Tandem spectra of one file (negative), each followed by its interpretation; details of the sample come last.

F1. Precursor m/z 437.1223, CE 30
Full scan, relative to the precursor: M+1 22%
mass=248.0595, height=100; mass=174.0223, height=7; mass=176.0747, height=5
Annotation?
Not annotated. Elutes at 79 s.

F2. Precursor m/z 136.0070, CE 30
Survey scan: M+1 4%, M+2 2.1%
mass=79.9587, height=100; mass=80.9652, height=48 [HO3S- (loss of C3H5N)]; mass=109.9439, height=38; mass=80.9742, height=7
Annotation?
C3H6NO3S-; most likely C3H7NO3S as [M-H]-. No structure assigned. Elutes at 76 s.
Chance of each structure for C3H7NO3S [M-H]-: 3-iminopropane-1-sulfonic acid, N=CCCS(=O)(=O)O: 0.21; 1-aminocyclopropane-1-sulfonic acid, NC1(S(=O)(=O)O)CC1: 0.14; 1-aminoprop-2-ene-1-sulfonic acid, C=CC(N)S(=O)(=O)O: 0.05; something else: 0.60

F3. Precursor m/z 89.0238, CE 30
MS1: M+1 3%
mass=43.0202, height=100 [C2H3O- (loss of CH2O2)]; mass=41.0050, height=23; mass=45.0357, height=6 [C2H5O- (loss of CO2)]
What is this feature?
Composition C3H5O3-; not identified further. Likely class: Hydroxy acids and derivatives. May be an in-source fragment. Elutes at 63 s.

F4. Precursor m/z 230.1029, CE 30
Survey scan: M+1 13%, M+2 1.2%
mass=82.0656, height=100 [C5H8N-]; mass=43.0189, height=30 [C2H3O-]; mass=45.0350, height=25 [C2H5O-]; mass=82.0285, height=13 [C4H4NO-]; mass=84.0816, height=11 [C5H10N-]; mass=59.0143, height=10 [C2H3O2-]; mass=71.0145, height=9 [C3H3O2-]; mass=97.0275, height=9; mass=41.9991, height=8 [CNO-]; mass=54.0343, height=5 [C3H4N-]
Annotation?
C10H16NO5-; most likely C10H17NO5 as [M-H]-. No structure assigned. Likely class: Carboxylic acids and derivatives. Elutes at 78 s.
Chance of each structure for C10H17NO5 [M-H]-: CCOC(=O)C(=O)NC(CC(C)C)C(=O)O (in silico): 0.19; something else: 0.81

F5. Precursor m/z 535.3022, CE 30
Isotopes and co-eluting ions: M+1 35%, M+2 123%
mass=535.3051, height=100 [C26H48O9P- (precursor)]; mass=307.2638, height=67 [C20H35O2-]; mass=448.2838, height=21; mass=307.2484, height=16 [C16H35O5-]; mass=393.2393, height=9 [C19H38O6P-]; mass=281.2444, height=8; mass=152.9936, height=6; mass=112.0421, height=3
Annotation?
Level 3: LPG 20:2 | C26H49O9P | [M-H]-. Elutes at 100 s.

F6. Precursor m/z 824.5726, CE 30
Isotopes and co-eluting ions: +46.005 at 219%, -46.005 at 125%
mass=750.5444, height=100; mass=824.5604, height=19; mass=812.5710, height=8; mass=644.6229, height=8; mass=824.5848, height=6 [C46H83NO9P- (precursor)]; mass=812.5359, height=5; mass=301.2164, height=5 [C20H29O2-]
Identity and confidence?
Composition C46H83NO9P-; not identified further. Likely class: Glycerophospholipids. Elutes at 100 s.

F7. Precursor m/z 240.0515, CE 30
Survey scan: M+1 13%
mass=124.0402, height=100 [C6H6NO2-]; mass=148.0397, height=73 [C8H6NO2- (loss of C2H4O4)]; mass=97.0290, height=65 [C5H5O2-]; mass=139.0394, height=27 [C7H7O3-]; mass=40.0199, height=25 [C2H2N-]; mass=71.0135, height=19 [C3H3O2-]; mass=67.0187, height=18 [C4H3O-]; mass=111.0454, height=13 [C6H7O2-]; mass=125.0248, height=11 [C6H5O3-]; mass=196.0622, height=9 [C9H10NO4- (loss of CO2)]
Which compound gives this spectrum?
Composition C10H10NO6-; not identified further. Elutes at 74 s.

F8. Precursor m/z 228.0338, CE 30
mass=126.0020, height=100 [C5H4NOS-]; mass=60.9757, height=73 [CHOS-]; mass=98.0055, height=34 [C4H4NS-]; mass=72.9785, height=25; mass=90.0343, height=23 [C6H4N-]; mass=42.0000, height=21 [CNO-]; mass=140.0118, height=18; mass=66.0003, height=16; mass=83.9935, height=14; mass=61.9872, height=12
What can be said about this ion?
Composition C9H10NO4S-; not identified further. Elutes at 96 s.

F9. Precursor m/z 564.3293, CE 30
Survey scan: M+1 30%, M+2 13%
mass=564.3315, height=100 [C27H51NO9P- (precursor)]; mass=421.2712, height=11 [C21H42O6P-]; mass=403.2632, height=3 [C21H40O5P-]; mass=152.9969, height=1 [C3H6O5P-]; mass=78.9595, height=1 [O3P-]; mass=562.5349, height=1
What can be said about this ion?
C27H51NO9P-; most likely C27H52NO9P as [M-H]-. No structure assigned. Elutes at 66 s.

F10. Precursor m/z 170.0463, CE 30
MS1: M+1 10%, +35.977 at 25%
mass=41.9987, height=100 [CNO-]; mass=69.0360, height=60 [C4H5O-]; mass=52.0183, height=56 [C3H2N-]; mass=98.0353, height=44; mass=124.0048, height=37; mass=68.9979, height=37 [C3HO2-]; mass=41.0032, height=21 [C2HO-]; mass=80.9168, height=20; mass=80.0155, height=20 [C4H2NO- (loss of C3H6O3)]; mass=52.0250, height=16
Best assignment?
Ion formula probably C7H8NO4-. Elutes at 67 s.
Chance of each structure: CCOC(=O)C(C#N)C(=O)CO as [M-H]- (in silico): 0.07; Ethyl cyanoacrylate, C=C(C#N)C(=O)OCC as [M+HCOO]-: 0.05; something else: 0.88

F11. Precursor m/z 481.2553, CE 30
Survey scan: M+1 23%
mass=245.0433, height=100; mass=253.2161, height=52 [C16H29O2-]; mass=255.2301, height=26 [C16H31O2-]; mass=103.0021, height=18 [C3H3O4-]; mass=152.9954, height=17 [C3H6O5P-]; mass=222.0730, height=13; mass=385.1292, height=10; mass=156.0671, height=4
What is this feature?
Fragments are those of a lysophosphatidylglycerol. Mass fits LPG 16:1, C22H43O9P, as [M-H]-. Elutes at 96 s.

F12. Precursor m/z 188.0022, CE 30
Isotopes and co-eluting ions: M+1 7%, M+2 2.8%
mass=172.9799, height=100; mass=188.0013, height=76 [C6H6NO4S- (precursor)]; mass=79.9577, height=33; mass=109.0198, height=29; mass=144.9875, height=20; mass=99.0081, height=5 [C4H3O3- (loss of C2H3NOS)]
What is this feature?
C6H6NO4S-; most likely C6H7NO4S as [M-H]-. No structure assigned. Elutes at 67 s.
Chance of each structure for C6H7NO4S [M-H]-: 5-methoxypyridine-3-sulfonic acid, COc1cncc(S(=O)(=O)O)c1: 0.22; 6-methoxypyridine-3-sulfonic acid, COc1ccc(S(=O)(=O)O)cn1: 0.17; something else: 0.61

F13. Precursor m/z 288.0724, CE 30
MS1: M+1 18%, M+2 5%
mass=45.0351, height=100 [C2H5O-]; mass=89.0253, height=32 [C3H5O3-]; mass=43.0190, height=19 [C2H3O-]; mass=117.0187, height=7 [C4H5O4-]
Which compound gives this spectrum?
Ion formula probably C11H14NO8-. Elutes at 70 s.

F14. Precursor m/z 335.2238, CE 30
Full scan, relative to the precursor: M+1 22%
mass=147.0805, height=100 [C10H11O-]; mass=134.0735, height=62; mass=169.0889, height=58; mass=273.2224, height=52 [C19H29O- (loss of CH2O3)]; mass=255.2090, height=48 [C19H27- (loss of CH4O4)]; mass=125.0966, height=40 [C8H13O-]; mass=155.0679, height=36; mass=43.0188, height=35 [C2H3O-]; mass=69.0367, height=33; mass=179.1439, height=32 [C12H19O-]
Which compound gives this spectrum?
Composition C20H31O4-; not identified further. Elutes at 67 s.

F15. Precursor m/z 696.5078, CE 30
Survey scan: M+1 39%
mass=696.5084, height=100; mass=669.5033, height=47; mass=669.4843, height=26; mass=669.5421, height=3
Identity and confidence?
Not annotated. Elutes at 84 s.

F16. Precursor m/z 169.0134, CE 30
mass=97.0277, height=100 [C5H5O2- (loss of C2O3)]; mass=69.0348, height=58 [C4H5O- (loss of C3O4)]; mass=125.0602, height=16; mass=53.0398, height=14 [C4H5-]; mass=41.0034, height=11 [C2HO-]; mass=80.9164, height=7; mass=125.0232, height=7 [C6H5O3- (loss of CO2)]; mass=125.0716, height=6; mass=81.0335, height=5 [C5H5O- (loss of C2O4)]; mass=107.0474, height=4
What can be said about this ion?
C7H5O5-; most likely C7H6O5 as [M-H]-. No structure assigned. Elutes at 62 s.

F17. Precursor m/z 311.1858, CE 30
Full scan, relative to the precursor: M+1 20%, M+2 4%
mass=267.1964, height=100 [C16H27O3- (loss of CO2)]; mass=293.1709, height=22; mass=275.1647, height=10 [C17H23O3- (loss of 2 H2O)]; mass=249.1878, height=7 [C16H25O2- (loss of CH2O3)]
Identity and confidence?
C17H27O5-; most likely C17H28O5 as [M-H]-. No structure assigned. Elutes at 71 s.
Chance of each structure for C17H28O5 [M-H]-: 11-(2-hydroxy-3,4-dimethyl-5-oxofuran-2-yl)undecanoic acid, CC1=C(C)C(O)(CCCCCCCCCCC(=O)O)OC1=O: 0.35; something else: 0.65

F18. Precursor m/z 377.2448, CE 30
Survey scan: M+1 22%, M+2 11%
mass=377.2460, height=100 [C19H38O5P- (precursor)]; mass=78.9587, height=9 [O3P-]; mass=188.0007, height=2; mass=134.9850, height=1 [C3H4O4P-]
What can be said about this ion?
C19H38O5P-; most likely C19H39O5P as [M-H]-. No structure assigned. Elutes at 74 s.
Chance of each structure for C19H39O5P [M-H]-: CCCCCCCCCCCCCCCCOCC1COP(=O)(O)O1: 0.12; something else: 0.88

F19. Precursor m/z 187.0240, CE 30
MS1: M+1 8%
mass=99.0086, height=100 [C4H3O3- (loss of C3H4O3)]; mass=97.0286, height=13 [C5H5O2- (loss of C2H2O4)]; mass=87.0089, height=11 [C3H3O3-]; mass=69.0349, height=6 [C4H5O-]
Which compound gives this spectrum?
C7H7O6-; most likely C7H8O6 as [M-H]-. No structure assigned. Elutes at 83 s.
Chance of each structure for C7H8O6 [M-H]-: 2,4-dioxoheptanedioic acid, O=C(O)CCC(=O)CC(=O)C(=O)O (in silico): 0.12; 2,4-dihydroxy-6-methylidene-5-oxooxane-2-carboxylic acid, C=C1OC(O)(C(=O)O)CC(O)C1=O: 0.04; something else: 0.84

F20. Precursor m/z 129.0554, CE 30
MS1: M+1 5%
mass=67.0191, height=100 [C4H3O- (loss of C2H6O2)]; mass=41.0036, height=55 [C2HO- (loss of C4H8O2)]; mass=43.0215, height=48; mass=69.0005, height=41; mass=55.0179, height=18 [C3H3O- (loss of C3H6O2)]
Annotation?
Composition C6H9O3-; not identified further. Elutes at 64 s.

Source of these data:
MS platform: ABI Sciex 6600 TripleTOF
Preparation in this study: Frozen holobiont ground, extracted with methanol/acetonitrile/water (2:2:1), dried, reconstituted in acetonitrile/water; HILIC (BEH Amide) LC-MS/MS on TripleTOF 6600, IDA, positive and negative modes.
Run type: pooled QC
Method: HILIC, negative mode
Sample metadata: material: Holobiont; sample source: holobiont; chromatography: HILIC; ACQUITY UPLC BEH Amide (100 x 2.1mm,1.7um)
Project: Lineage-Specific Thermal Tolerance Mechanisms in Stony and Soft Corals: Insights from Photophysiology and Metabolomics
